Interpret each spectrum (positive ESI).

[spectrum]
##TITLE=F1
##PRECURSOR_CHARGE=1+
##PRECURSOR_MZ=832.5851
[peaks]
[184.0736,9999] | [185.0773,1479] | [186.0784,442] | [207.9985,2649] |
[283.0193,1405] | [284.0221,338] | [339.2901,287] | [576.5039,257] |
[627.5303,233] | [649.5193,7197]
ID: phosphatidylcholine; PC 40:7; C48H82NO8P; [M+H]+. Eluted at 17.0 min.

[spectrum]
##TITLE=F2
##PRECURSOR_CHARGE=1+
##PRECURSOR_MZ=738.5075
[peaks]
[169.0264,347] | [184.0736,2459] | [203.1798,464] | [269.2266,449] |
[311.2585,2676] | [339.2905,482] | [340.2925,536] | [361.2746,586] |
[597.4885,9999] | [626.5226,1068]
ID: Composition C41H73NO8P+; not identified further. Likely class: Glycerophospholipids. Confidence 0.99. Eluted at 17.0 min.
Assigned peaks: 597.4885 C39H65O4+; 361.2746 C23H37O3+; 339.2905 C21H39O3+; 311.2585 C19H35O3+; 269.2266 C20H29+; 203.1798 C15H23+

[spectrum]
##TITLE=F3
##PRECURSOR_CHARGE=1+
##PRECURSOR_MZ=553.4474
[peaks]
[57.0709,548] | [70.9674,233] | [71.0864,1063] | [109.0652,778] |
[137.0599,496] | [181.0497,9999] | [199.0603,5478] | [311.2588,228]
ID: Composition C33H61O6+; not identified further. Confidence 0.96. Eluted at 17.1 min.
Assigned peaks: 199.0603 C9H11O5+; 181.0497 C9H9O4+; 137.0599 C8H9O2+; 109.0652 C7H9O+; 71.0864 C5H11+; 57.0709 C4H9+

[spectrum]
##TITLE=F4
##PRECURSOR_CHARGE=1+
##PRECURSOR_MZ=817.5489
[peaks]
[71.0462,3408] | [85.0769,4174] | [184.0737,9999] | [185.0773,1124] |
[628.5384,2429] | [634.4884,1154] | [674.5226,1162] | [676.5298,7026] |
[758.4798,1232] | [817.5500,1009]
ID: Composition C46H78N2O8P+; not identified further. This ion alone may not settle the call. Confidence 0.93. Eluted at 17.1 min.
Assigned peaks: 817.5500 C46H78N2O8P+ (precursor); 676.5298 C44H70NO4+; 85.0769 C4H9N2+

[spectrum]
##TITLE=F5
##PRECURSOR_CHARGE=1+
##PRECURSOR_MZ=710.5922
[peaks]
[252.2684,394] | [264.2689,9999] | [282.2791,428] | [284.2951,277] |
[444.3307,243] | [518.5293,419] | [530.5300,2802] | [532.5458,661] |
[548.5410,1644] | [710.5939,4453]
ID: Composition C42H80NO7+; not identified further. Likely class: Sphingolipids. Confidence 1.00. Eluted at 17.1 min.
Assigned peaks: 710.5939 C42H80NO7+ (precursor); 548.5410 C36H70NO2+; 532.5458 C36H70NO+; 530.5300 C36H68NO+; 518.5293 C35H68NO+; 282.2791 C18H36NO+; 264.2689 C18H34N+

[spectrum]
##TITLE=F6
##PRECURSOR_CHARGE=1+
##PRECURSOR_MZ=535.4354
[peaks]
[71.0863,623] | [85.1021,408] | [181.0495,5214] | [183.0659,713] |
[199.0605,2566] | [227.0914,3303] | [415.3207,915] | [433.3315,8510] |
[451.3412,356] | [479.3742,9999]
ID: C33H59O5+; most likely C33H58O5 as [M+H]+. No structure assigned. Likely class: Benzene and substituted derivatives. Confidence 0.95. Eluted at 17.1 min.
Assigned peaks: 479.3742 C29H51O5+; 433.3315 C27H45O4+; 227.0914 C11H15O5+; 199.0605 C9H11O5+; 183.0659 C9H11O4+; 181.0495 C9H9O4+; 85.1021 C6H13+; 71.0863 C5H11+

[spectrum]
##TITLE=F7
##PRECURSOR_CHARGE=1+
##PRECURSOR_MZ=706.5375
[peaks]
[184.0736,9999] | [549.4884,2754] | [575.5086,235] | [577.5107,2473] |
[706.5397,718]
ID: Lipid: PC 30:0 (C38H76NO8P, [M+H]+). Eluted at 17.1 min.
Assigned peaks: 706.5397 C38H77NO8P+ (precursor); 549.4884 C35H65O4+

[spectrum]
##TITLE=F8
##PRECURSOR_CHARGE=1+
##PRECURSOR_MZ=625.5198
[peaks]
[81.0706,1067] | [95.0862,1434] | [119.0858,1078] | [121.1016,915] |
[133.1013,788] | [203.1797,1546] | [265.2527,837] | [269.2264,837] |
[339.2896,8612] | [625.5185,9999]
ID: Composition C41H69O4+; not identified further. Likely class: Glycerolipids. Confidence 0.98. Eluted at 17.1 min.
Assigned peaks: 625.5185 C41H69O4+ (precursor); 339.2896 C21H39O3+; 269.2264 C20H29+; 265.2527 C18H33O+; 203.1797 C15H23+; 133.1013 C10H13+; 121.1016 C9H13+; 119.0858 C9H11+; 95.0862 C7H11+; 81.0706 C6H9+

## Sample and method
Source: Mus musculus
MS platform: Q Exactive
Extract: chloroform lipid extract, 3x diluted
Material: whole brain
Genotype: wild type
Dataset: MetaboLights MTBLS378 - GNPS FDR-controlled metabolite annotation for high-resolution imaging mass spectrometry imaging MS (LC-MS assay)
